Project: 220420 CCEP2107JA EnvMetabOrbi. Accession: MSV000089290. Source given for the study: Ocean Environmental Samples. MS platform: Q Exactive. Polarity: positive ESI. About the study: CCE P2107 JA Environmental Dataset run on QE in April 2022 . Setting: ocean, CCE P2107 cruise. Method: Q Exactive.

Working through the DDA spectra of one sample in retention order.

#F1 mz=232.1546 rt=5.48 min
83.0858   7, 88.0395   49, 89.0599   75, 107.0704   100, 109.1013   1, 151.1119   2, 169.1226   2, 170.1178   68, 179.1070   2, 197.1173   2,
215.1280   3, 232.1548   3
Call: The ion is C11H22NO4+.

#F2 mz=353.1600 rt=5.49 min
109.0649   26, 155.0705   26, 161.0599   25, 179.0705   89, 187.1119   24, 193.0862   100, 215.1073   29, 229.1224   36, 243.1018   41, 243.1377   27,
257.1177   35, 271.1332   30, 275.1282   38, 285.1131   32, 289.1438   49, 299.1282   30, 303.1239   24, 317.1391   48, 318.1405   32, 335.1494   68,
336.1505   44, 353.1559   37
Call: The ion is C18H25O7+.

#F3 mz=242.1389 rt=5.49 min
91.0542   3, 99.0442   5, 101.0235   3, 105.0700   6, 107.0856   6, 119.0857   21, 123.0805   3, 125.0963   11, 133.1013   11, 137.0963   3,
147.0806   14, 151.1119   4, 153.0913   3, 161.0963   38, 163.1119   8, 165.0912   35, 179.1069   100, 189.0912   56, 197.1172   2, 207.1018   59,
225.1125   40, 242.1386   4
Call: The ion is C12H20NO4+.

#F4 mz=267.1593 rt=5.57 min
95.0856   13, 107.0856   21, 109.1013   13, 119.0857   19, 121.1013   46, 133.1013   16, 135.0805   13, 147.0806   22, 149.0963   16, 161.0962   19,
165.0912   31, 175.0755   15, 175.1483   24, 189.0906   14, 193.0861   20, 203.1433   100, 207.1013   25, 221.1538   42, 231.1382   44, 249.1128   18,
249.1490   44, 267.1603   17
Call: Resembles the [M+H]+ spectrum of Damsin (C=C1C(=O)OC2C1CCC(C)C1CCC(=O)C12C, m/z 249.1485); the precursor differs by +H2O. Ion formula C15H23O4+. Probably water added: a hydrated form, or a less dehydrated ion of the same compound; the site is not known. The formula is firmer than the structure.

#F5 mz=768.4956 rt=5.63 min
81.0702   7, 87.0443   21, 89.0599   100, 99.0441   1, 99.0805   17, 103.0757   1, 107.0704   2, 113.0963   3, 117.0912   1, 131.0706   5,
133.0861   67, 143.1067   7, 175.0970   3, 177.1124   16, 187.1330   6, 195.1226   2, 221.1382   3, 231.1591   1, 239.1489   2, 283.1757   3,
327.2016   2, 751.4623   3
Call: Peaks explained: 177.1124 C8H17O4+, 143.1067 C8H15O2+, 133.0861 C6H13O3+, 99.0805 C6H11O+, 89.0599 C4H9O2+, 87.0443 C4H7O2+. Likely formula C34H70O17 ([M+NH4]+, ion C34H74NO17+).
Structure candidates for C34H70O17 [M+NH4]+, most likely first: CCC(CO)(COCCOCCOCCOCCOCCOCCOCCO)COCCOCCOCCOCCOCCOCCOCCO (in silico) 0.07; CCC(COCCOCCOCCOCCO)(COCCOCCOCCOCCOCCO)COCCOCCOCCOCCOCCO (in silico) 0.04; other 0.89

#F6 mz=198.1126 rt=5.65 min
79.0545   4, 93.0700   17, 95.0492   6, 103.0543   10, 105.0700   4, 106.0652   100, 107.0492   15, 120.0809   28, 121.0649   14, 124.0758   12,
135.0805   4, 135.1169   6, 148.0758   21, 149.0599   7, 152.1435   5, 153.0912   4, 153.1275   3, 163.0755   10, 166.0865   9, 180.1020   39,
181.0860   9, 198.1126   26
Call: The ion is C10H16NO3+.

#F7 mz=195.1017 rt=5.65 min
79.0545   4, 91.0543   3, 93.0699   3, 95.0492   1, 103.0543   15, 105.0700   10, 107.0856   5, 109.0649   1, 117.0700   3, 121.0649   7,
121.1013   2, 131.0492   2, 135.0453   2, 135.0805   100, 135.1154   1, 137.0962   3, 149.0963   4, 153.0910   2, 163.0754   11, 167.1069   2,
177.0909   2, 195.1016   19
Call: Fragment formulas: 163.0754 C10H11O2+, 135.0805 C9H11O+, 121.0649 C8H9O+, 107.0856 C8H11+, 105.0700 C8H9+, 103.0543 C8H7+. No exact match. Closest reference: 1-acetyl-2,4-dimethoxybenzene, COc1ccc(C(C)=O)c(OC)c1 ([M+H]+ 181.0859), shifted by +14.0157 (+CH2). So [M+H]+ of C11H14O3. Probably one more CH2 (methylated form or homolog); the site is not known. The link is tentative.

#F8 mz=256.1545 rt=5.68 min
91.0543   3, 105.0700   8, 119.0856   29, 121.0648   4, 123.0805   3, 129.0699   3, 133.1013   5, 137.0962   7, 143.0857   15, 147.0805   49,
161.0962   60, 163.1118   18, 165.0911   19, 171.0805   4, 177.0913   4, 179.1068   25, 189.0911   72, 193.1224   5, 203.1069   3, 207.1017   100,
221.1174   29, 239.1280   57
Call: Likely formula C13H18O4 ([M+NH4]+, ion C13H22NO4+).
Structure candidates for C13H18O4 [M+NH4]+, most likely first: methyl 2-[3-oxo-2-[(E)-4-oxopent-2-enyl]cyclopentyl]acetate, COC(=O)CC1CCC(=O)C1CC=CC(C)=O 0.18; other 0.82
